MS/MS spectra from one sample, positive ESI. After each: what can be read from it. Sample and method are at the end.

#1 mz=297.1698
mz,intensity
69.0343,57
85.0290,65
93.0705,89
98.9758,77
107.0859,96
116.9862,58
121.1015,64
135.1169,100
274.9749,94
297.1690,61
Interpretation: Ion formula C16H25O5+; adduct and structure open. CE 27.5.
Peaks:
- 69.0343 = C4H5O+
- 85.0290 = C4H5O2+
- 93.0705 = C7H9+
- 107.0859 = C8H11+
- 121.1015 = C9H13+
- 135.1169 = C10H15+
- 297.1690 = precursor

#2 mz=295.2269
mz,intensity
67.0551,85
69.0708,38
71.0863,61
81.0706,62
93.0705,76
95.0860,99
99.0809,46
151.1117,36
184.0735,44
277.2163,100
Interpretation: C18H30O3, seen as [M+H]+: FA 18:3;O. The places of the oxygens and of any double bond are not determined. Compound class: fatty acid. CE 27.5.
Peaks:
- 67.0551 = C5H7+
- 69.0708 = C5H9+
- 71.0863 = C5H11+
- 81.0706 = C6H9+
- 93.0705 = C7H9+
- 95.0860 = C7H11+
- 99.0809 = C6H11O+
- 151.1117 = C10H15O+
- 277.2163 = C18H29O2+ loss of H2O

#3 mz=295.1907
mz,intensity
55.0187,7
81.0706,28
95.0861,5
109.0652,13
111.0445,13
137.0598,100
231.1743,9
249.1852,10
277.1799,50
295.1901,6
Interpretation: Ion C17H27O4+, likely [M+H]+ of C17H26O4; structure open. CE 27.5.
Peaks:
- 55.0187 = C3H3O+
- 81.0706 = C6H9+
- 95.0861 = C7H11+
- 109.0652 = C7H9O+
- 111.0445 = C6H7O2+
- 137.0598 = C8H9O2+
- 231.1743 = C16H23O+ loss of CH2O2 + H2O
- 249.1852 = C16H25O2+ loss of CH2O2
- 277.1799 = C17H25O3+ loss of H2O
- 295.1901 = precursor

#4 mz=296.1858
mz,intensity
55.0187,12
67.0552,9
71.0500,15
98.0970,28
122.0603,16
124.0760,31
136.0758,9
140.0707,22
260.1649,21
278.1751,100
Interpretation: Ion formula C16H26NO4+; adduct and structure open. CE 27.5.
Peaks:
- 55.0187 = C3H3O+
- 67.0552 = C5H7+
- 71.0500 = C4H7O+
- 98.0970 = C6H12N+
- 122.0603 = C7H8NO+
- 124.0760 = C7H10NO+
- 136.0758 = C8H10NO+
- 140.0707 = C7H10NO2+
- 260.1649 = C16H22NO2+ loss of 2 H2O
- 278.1751 = C16H24NO3+ loss of H2O

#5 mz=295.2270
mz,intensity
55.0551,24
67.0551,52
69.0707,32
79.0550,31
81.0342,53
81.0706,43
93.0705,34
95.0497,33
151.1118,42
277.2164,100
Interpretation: Ion formula C18H31O3+; adduct and structure open. CE 27.5.
Peaks:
- 55.0551 = C4H7+
- 67.0551 = C5H7+
- 69.0707 = C5H9+
- 79.0550 = C6H7+
- 81.0342 = C5H5O+
- 81.0706 = C6H9+
- 93.0705 = C7H9+
- 95.0497 = C6H7O+
- 151.1118 = C10H15O+
- 277.2164 = C18H29O2+ loss of H2O

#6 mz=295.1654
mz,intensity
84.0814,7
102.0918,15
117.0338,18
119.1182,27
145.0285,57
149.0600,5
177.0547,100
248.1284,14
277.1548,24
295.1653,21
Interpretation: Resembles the [M+H]+ spectrum of Feruloylputrescine (COc1cc(C=CC(=O)NCCCCN)ccc1O, m/z 265.1547); the precursor differs by +CH2O. Ion C15H23N2O4+, neutral C15H22N2O4. The formula is firmer than the structure. CE 27.5.
Peaks:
- 102.0918 = C5H12NO+
- 117.0338 = C8H5O+
- 119.1182 = C5H15N2O+
- 145.0285 = C9H5O2+
- 149.0600 = C9H9O2+
- 177.0547 = C10H9O3+
- 248.1284 = C14H18NO3+ loss of CH5NO
- 295.1653 = precursor

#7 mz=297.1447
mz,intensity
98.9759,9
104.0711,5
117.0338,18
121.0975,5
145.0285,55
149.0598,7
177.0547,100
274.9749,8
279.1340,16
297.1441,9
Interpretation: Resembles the [M+H]+ spectrum of Feruloylputrescine (COc1cc(C=CC(=O)NCCCCN)ccc1O, m/z 265.1547); the precursor differs by +O2. Ion C14H21N2O5+, neutral C14H20N2O5. Probably two more oxygens; the site is not known. Treat the relationship as a lead only. CE 27.5.
Peaks:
- 104.0711 = C4H10NO2+
- 117.0338 = C8H5O+
- 121.0975 = C4H13N2O2+
- 145.0285 = C9H5O2+
- 149.0598 = C9H9O2+
- 177.0547 = C10H9O3+
- 297.1441 = precursor

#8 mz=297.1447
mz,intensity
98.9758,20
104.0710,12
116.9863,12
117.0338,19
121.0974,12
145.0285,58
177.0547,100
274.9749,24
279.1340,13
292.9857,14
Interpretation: Ion C14H21N2O5+, likely [M+H]+ of C14H20N2O5; structure open. CE 27.5.
Peaks:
- 104.0710 = C4H10NO2+
- 117.0338 = C8H5O+
- 121.0974 = C4H13N2O2+
- 145.0285 = C9H5O2+
- 177.0547 = C10H9O3+
- 279.1340 = C14H19N2O4+ loss of H2O

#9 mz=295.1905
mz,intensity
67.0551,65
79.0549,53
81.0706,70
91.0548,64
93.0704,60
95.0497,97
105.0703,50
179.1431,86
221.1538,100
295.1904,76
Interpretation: Ion formula C17H27O4+; adduct and structure open. CE 27.5.
Peaks:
- 67.0551 = C5H7+
- 79.0549 = C6H7+
- 81.0706 = C6H9+
- 91.0548 = C7H7+
- 93.0704 = C7H9+
- 95.0497 = C6H7O+
- 105.0703 = C8H9+
- 179.1431 = C12H19O+
- 221.1538 = C14H21O2+ loss of C3H6O2
- 295.1904 = precursor

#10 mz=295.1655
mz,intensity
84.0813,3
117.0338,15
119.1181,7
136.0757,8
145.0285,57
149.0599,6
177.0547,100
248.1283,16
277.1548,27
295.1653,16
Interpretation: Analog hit: Feruloylputrescine | COc1cc(C=CC(=O)NCCCCN)ccc1O | [M+H]+ | delta +30.0106 | +CH2O. Ion C15H23N2O4+, neutral C15H22N2O4. Treat the relationship as a lead only. CE 27.5.
Peaks:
- 117.0338 = C8H5O+
- 119.1181 = C5H15N2O+
- 145.0285 = C9H5O2+
- 149.0599 = C9H9O2+
- 177.0547 = C10H9O3+
- 248.1283 = C14H18NO3+ loss of CH5NO
- 295.1653 = precursor

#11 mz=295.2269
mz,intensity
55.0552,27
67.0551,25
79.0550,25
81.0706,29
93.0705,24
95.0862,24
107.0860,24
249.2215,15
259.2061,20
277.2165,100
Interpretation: Ion C18H31O3+, likely [M+H]+ of C18H30O3; structure open. CE 27.5.
Peaks:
- 55.0552 = C4H7+
- 67.0551 = C5H7+
- 79.0550 = C6H7+
- 81.0706 = C6H9+
- 93.0705 = C7H9+
- 95.0862 = C7H11+
- 107.0860 = C8H11+
- 249.2215 = C17H29O+ loss of CH2O2
- 259.2061 = C18H27O+ loss of 2 H2O
- 277.2165 = C18H29O2+ loss of H2O

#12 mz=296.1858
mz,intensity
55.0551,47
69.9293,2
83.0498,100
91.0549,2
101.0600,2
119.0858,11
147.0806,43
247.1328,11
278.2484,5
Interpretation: Ion C16H26NO4+, likely [M+NH4]+ of C16H22O4; structure open. CE 27.5.
Structure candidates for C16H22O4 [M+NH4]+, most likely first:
- 0.29 CC=C(C)C(=O)Oc1cc(C)ccc1C(C)(CO)OC
- 0.24 8-methoxy-9-O-angeloylthymol, CC=C(C)C(=O)OCC(C)(OC)c1ccc(C)cc1O
- 0.47 not listed
Peaks:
- 55.0551 = C4H7+
- 83.0498 = C5H7O+
- 119.0858 = C9H11+
- 147.0806 = C10H11O+
- 247.1328 = C15H19O3+ loss of CH7NO

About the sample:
Study organism: Sagittaria trifolia
Instrument: Q Exactive
Dataset: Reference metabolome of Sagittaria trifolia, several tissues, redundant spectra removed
